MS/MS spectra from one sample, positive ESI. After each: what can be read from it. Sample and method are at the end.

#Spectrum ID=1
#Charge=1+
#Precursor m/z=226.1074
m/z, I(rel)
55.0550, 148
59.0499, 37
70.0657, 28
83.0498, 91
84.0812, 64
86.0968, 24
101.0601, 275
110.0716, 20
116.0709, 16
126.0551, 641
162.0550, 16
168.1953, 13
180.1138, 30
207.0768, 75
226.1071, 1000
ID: Ion C11H16NO4+, likely [M+H]+ of C11H15NO4; structure open. Eluted at 82 s.
Chance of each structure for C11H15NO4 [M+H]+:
5-(3-hydroxy-2-methyl-4-oxo-1-pyridinyl)pentanoic acid, Cc1c(O)c(=O)ccn1CCCCC(=O)O 17%
Cc1cc(O)cc(=O)n1CCCCC(=O)O (in silico) 6%
not listed 77%
Peak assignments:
m/z 55.0550 C4H7+
m/z 59.0499 C3H7O+
m/z 70.0657 C4H8N+
m/z 83.0498 C5H7O+
m/z 84.0812 C5H10N+
m/z 101.0601 C5H9O2+
m/z 126.0551 C6H8NO2+
m/z 226.1071 C11H16NO4+ (precursor)

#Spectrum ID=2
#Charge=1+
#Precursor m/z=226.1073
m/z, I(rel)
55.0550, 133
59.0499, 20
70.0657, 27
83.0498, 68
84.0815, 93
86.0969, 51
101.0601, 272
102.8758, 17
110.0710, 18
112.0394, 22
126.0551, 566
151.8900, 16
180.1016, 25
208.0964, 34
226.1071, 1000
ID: Ion C11H16NO4+, likely [M+H]+ of C11H15NO4; structure open. Eluted at 113 s.
Chance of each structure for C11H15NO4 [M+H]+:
5-(3-hydroxy-2-methyl-4-oxo-1-pyridinyl)pentanoic acid, Cc1c(O)c(=O)ccn1CCCCC(=O)O 17%
Cc1cc(O)cc(=O)n1CCCCC(=O)O (in silico) 6%
not listed 77%
Peak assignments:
m/z 55.0550 C4H7+
m/z 70.0657 C4H8N+
m/z 83.0498 C5H7O+
m/z 84.0815 C5H10N+
m/z 86.0969 C5H12N+
m/z 101.0601 C5H9O2+
m/z 126.0551 C6H8NO2+
m/z 180.1016 C10H14NO2+ loss of CH2O2
m/z 208.0964 C11H14NO3+ loss of H2O
m/z 226.1071 C11H16NO4+ (precursor)

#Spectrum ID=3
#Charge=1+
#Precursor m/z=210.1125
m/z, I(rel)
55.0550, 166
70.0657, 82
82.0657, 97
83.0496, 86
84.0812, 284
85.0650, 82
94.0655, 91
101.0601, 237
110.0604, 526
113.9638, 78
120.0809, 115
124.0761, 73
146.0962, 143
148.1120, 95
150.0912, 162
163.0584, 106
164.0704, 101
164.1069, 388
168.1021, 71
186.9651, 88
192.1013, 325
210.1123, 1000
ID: Composition C11H16NO3+; not identified further. Eluted at 119 s.
Peak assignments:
m/z 55.0550 C4H7+
m/z 70.0657 C4H8N+
m/z 82.0657 C5H8N+
m/z 83.0496 C5H7O+
m/z 84.0812 C5H10N+
m/z 85.0650 C5H9O+
m/z 94.0655 C6H8N+
m/z 101.0601 C5H9O2+
m/z 110.0604 C6H8NO+
m/z 120.0809 C8H10N+ loss of C3H6O3
m/z 124.0761 C7H10NO+ loss of C4H6O2
m/z 146.0962 C10H12N+ loss of CH2O2 + H2O
m/z 148.1120 C10H14N+ loss of CH2O3
m/z 150.0912 C9H12NO+ loss of C2H4O2
m/z 164.0704 C9H10NO2+ loss of C2H6O
m/z 164.1069 C10H14NO+ loss of CH2O2
m/z 168.1021 C9H14NO2+ loss of C2H2O
m/z 192.1013 C11H14NO2+ loss of H2O
m/z 210.1123 C11H16NO3+ (precursor)

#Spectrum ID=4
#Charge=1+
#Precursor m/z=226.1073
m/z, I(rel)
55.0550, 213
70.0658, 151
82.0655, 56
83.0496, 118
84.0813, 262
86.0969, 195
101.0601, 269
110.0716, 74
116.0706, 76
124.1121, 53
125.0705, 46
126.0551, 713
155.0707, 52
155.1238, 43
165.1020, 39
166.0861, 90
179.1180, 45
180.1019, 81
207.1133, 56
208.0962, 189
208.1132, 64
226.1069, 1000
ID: Ion C11H16NO4+, likely [M+H]+ of C11H15NO4; structure open. Eluted at 144 s.
Peak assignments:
m/z 55.0550 C4H7+
m/z 70.0658 C4H8N+
m/z 82.0655 C5H8N+
m/z 83.0496 C5H7O+
m/z 84.0813 C5H10N+
m/z 86.0969 C5H12N+
m/z 101.0601 C5H9O2+
m/z 116.0706 C5H10NO2+
m/z 124.1121 C8H14N+
m/z 126.0551 C6H8NO2+
m/z 155.0707 C8H11O3+ loss of C3H5NO
m/z 166.0861 C9H12NO2+ loss of C2H4O2
m/z 180.1019 C10H14NO2+ loss of CH2O2
m/z 226.1069 C11H16NO4+ (precursor)

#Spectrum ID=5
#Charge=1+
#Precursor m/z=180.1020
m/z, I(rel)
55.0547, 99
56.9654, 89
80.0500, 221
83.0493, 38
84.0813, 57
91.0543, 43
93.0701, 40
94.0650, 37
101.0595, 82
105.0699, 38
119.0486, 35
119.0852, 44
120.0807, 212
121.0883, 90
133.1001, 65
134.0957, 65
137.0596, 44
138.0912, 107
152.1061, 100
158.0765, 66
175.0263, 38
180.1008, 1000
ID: Tentative composition C10H14NO2+. Eluted at 176 s.
Peak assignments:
m/z 55.0547 C4H7+
m/z 80.0500 C5H6N+
m/z 83.0493 C5H7O+ loss of C5H7NO
m/z 84.0813 C5H10N+ loss of C5H4O2
m/z 91.0543 C7H7+ loss of C3H7NO2
m/z 93.0701 C7H9+ loss of C3H5NO2
m/z 94.0650 C6H8N+ loss of C4H6O2
m/z 101.0595 C5H9O2+ loss of C5H5N
m/z 105.0699 C8H9+ loss of C2H5NO2
m/z 119.0486 C8H7O+ loss of C2H7NO
m/z 119.0852 C9H11+ loss of CH3NO2
m/z 120.0807 C8H10N+ loss of C2H4O2
m/z 121.0883 C8H11N+•
m/z 137.0596 C8H9O2+ loss of C2H5N
m/z 138.0912 C8H12NO+ loss of C2H2O
m/z 180.1008 C10H14NO2+ (precursor)

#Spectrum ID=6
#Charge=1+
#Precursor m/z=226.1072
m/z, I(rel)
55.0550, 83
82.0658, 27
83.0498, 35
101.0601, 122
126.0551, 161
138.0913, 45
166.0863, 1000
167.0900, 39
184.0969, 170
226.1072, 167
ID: Composition C11H16NO4+; not identified further. Eluted at 206 s.
Peak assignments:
m/z 55.0550 C4H7+
m/z 101.0601 C5H9O2+
m/z 126.0551 C6H8NO2+
m/z 138.0913 C8H12NO+ loss of C3H4O3
m/z 166.0863 C9H12NO2+ loss of C2H4O2
m/z 184.0969 C9H14NO3+ loss of C2H2O
m/z 226.1072 C11H16NO4+ (precursor)

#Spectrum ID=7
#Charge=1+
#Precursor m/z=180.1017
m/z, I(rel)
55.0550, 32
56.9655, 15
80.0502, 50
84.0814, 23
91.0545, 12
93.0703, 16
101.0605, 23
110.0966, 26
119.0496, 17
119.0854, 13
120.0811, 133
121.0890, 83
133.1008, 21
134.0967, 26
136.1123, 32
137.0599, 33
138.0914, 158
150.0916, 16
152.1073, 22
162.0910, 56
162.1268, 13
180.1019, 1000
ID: Composition C10H14NO2+; not identified further. Eluted at 206 s.
Peak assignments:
m/z 55.0550 C4H7+
m/z 80.0502 C5H6N+
m/z 84.0814 C5H10N+ loss of C5H4O2
m/z 91.0545 C7H7+ loss of C3H7NO2
m/z 93.0703 C7H9+ loss of C3H5NO2
m/z 101.0605 C5H9O2+ loss of C5H5N
m/z 110.0966 C7H12N+ loss of C3H2O2
m/z 119.0496 C8H7O+ loss of C2H7NO
m/z 119.0854 C9H11+ loss of CH3NO2
m/z 120.0811 C8H10N+ loss of C2H4O2
m/z 121.0890 C8H11N+•
m/z 134.0967 C9H12N+ loss of CH2O2
m/z 136.1123 C9H14N+ loss of CO2
m/z 137.0599 C8H9O2+ loss of C2H5N
m/z 138.0914 C8H12NO+ loss of C2H2O
m/z 150.0916 C9H12NO+ loss of CH2O
m/z 152.1073 C9H14NO+ loss of CO
m/z 162.0910 C10H12NO+ loss of H2O
m/z 180.1019 C10H14NO2+ (precursor)

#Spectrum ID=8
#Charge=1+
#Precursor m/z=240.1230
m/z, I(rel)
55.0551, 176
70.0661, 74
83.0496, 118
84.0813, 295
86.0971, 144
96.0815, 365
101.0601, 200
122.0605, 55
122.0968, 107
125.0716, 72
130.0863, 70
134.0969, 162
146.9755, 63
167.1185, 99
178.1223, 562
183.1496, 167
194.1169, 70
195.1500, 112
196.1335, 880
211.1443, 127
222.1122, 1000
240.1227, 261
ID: Ion C12H18NO4+, likely [M+H]+ of C12H17NO4; structure open. Eluted at 208 s.
Peak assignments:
m/z 55.0551 C4H7+
m/z 70.0661 C4H8N+
m/z 83.0496 C5H7O+
m/z 84.0813 C5H10N+
m/z 86.0971 C5H12N+
m/z 96.0815 C6H10N+
m/z 101.0601 C5H9O2+
m/z 122.0605 C7H8NO+
m/z 122.0968 C8H12N+
m/z 130.0863 C6H12NO2+
m/z 134.0969 C9H12N+
m/z 178.1223 C11H16NO+ loss of CH2O3
m/z 196.1335 C11H18NO2+ loss of CO2
m/z 222.1122 C12H16NO3+ loss of H2O
m/z 240.1227 C12H18NO4+ (precursor)

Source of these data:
Source: Rattus norvegicus
Instrument: Q Exactive
This injection: extract: methanol-water methanol-water (1:1); latitude and longitude as deposited: 42.06 N, 87.67 W; material: feces; strain: Sprague Dawley; time: time point 1; treatment: prebiotic diet (GOS and polydextrose); method: C18 reverse phase, positive mode, Q Exactive
Title: ONR Primary - Stool and Plasma
Repository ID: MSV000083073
